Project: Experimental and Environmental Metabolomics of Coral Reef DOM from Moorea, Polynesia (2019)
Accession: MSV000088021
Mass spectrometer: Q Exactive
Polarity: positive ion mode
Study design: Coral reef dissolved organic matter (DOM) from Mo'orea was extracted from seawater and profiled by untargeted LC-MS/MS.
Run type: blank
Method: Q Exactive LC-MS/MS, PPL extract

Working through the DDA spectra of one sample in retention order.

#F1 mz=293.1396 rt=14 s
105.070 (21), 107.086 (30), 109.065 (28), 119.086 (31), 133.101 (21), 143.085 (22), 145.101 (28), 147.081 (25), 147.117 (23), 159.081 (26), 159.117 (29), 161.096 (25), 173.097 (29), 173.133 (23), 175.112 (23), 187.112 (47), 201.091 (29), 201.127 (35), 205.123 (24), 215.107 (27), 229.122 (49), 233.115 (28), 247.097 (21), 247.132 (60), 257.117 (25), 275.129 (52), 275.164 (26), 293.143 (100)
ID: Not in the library, but it fragments like Damsin (C=C1C(=O)OC2C1CCC(C)C1CCC(=O)C12C) offset by +43.9898 = +CO2. 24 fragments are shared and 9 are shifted. Ion C16H21O5+, neutral C16H20O5. Treat the relationship as a lead only.
Assigned peaks: 105.070: C8H9+; 107.086: C8H11+; 109.065: C7H9O+; 119.086: C9H11+; 133.101: C10H13+; 143.085: C11H11+; 145.101: C11H13+; 147.081: C10H11O+; 147.117: C11H15+; 159.117: C12H15+; 161.096: C11H13O+; 173.097: C12H13O+; 175.112: C12H15O+; 187.112: C13H15O+; 201.091: C13H13O2+ (C3H8O3 lost); 205.123: C13H17O2+ (C3H4O3 lost); 215.107: C14H15O2+ (C2H6O3 lost); 229.122: C15H17O2+ (CH2O2 + H2O lost); 247.132: C15H19O3+ (CH2O2 lost); 257.117: C16H17O3+ (2 H2O lost); 275.129: C16H19O4+ (H2O lost)

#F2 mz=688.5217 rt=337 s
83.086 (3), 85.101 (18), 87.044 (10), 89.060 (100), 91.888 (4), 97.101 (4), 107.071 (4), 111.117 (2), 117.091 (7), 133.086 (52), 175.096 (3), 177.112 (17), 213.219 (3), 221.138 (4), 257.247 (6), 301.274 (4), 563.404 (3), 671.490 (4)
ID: Likely formula C34H70O12 ([M+NH4]+, ion C34H74NO12+). Confidence 0.98.
Possible structures for C34H70O12 [M+NH4]+ (probability): CCCCCCCCCCCCOCCOCCOCCOCCOCCOCCOCCOCCOCCOCCOCCO 46%; CCCCCCCCCCOCC(C)OCC(C)OCCOCCOCCOCCOCCOCCOCCOCCOCCO (in silico) 6%; none of these 48%
Assigned peaks: 85.101: C6H13+; 87.044: C4H7O2+; 89.060: C4H9O2+; 117.091: C6H13O2+; 133.086: C6H13O3+; 177.112: C8H17O4+; 221.138: C10H21O5+; 257.247: C16H33O2+

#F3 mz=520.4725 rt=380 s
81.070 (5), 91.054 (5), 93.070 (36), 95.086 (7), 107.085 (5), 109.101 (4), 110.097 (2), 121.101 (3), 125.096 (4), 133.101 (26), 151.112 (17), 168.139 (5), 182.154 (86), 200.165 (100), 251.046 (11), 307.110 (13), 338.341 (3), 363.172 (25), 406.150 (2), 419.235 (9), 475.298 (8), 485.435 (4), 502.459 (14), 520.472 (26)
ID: Composition C33H62NO3+; not identified further. Confidence 0.94.
Assigned peaks: 81.070: C6H9+; 91.054: C7H7+; 93.070: C7H9+; 95.086: C7H11+; 107.085: C8H11+; 109.101: C8H13+; 125.096: C8H13O+; 133.101: C10H13+; 151.112: C10H15O+; 168.139: C10H18NO+; 182.154: C11H20NO+; 200.165: C11H22NO2+; 520.472: precursor

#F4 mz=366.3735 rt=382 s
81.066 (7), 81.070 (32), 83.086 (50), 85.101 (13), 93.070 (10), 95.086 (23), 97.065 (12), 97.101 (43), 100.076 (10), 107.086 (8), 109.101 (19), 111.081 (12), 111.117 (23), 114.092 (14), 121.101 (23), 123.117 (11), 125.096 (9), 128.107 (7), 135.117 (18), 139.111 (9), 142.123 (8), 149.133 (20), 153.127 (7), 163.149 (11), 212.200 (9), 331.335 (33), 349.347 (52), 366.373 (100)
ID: Likely formula C24H47NO ([M+H]+, ion C24H48NO+). Confidence 0.93.
Assigned peaks: 81.070: C6H9+; 83.086: C6H11+; 85.101: C6H13+; 93.070: C7H9+; 95.086: C7H11+; 97.065: C6H9O+; 97.101: C7H13+; 100.076: C5H10NO+; 107.086: C8H11+; 109.101: C8H13+; 111.081: C7H11O+; 111.117: C8H15+; 114.092: C6H12NO+; 121.101: C9H13+; 123.117: C9H15+; 125.096: C8H13O+; 128.107: C7H14NO+; 135.117: C10H15+; 139.111: C9H15O+; 142.123: C8H16NO+; 149.133: C11H17+; 153.127: C10H17O+; 163.149: C12H19+; 212.200: C13H26NO+; 331.335: C24H43+ (H2O + NH3 lost); 349.347: C24H45O+ (NH3 lost); 366.373: precursor

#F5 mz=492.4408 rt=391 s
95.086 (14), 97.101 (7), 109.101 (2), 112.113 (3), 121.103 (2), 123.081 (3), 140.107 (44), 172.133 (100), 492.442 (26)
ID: Composition C31H58NO3+; not identified further. Confidence 0.96.
Assigned peaks: 95.086: C7H11+; 97.101: C7H13+; 140.107: C8H14NO+; 172.133: C9H18NO2+; 492.442: precursor

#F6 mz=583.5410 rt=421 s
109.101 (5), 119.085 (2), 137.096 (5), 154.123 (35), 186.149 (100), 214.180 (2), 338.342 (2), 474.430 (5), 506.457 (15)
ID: The ion is best explained as C35H71N2O4+.
Assigned peaks: 109.101: C8H13+; 137.096: C9H13O+; 154.123: C9H16NO+; 186.149: C10H20NO2+; 506.457: C32H60NO3+ (C3H11NO lost)
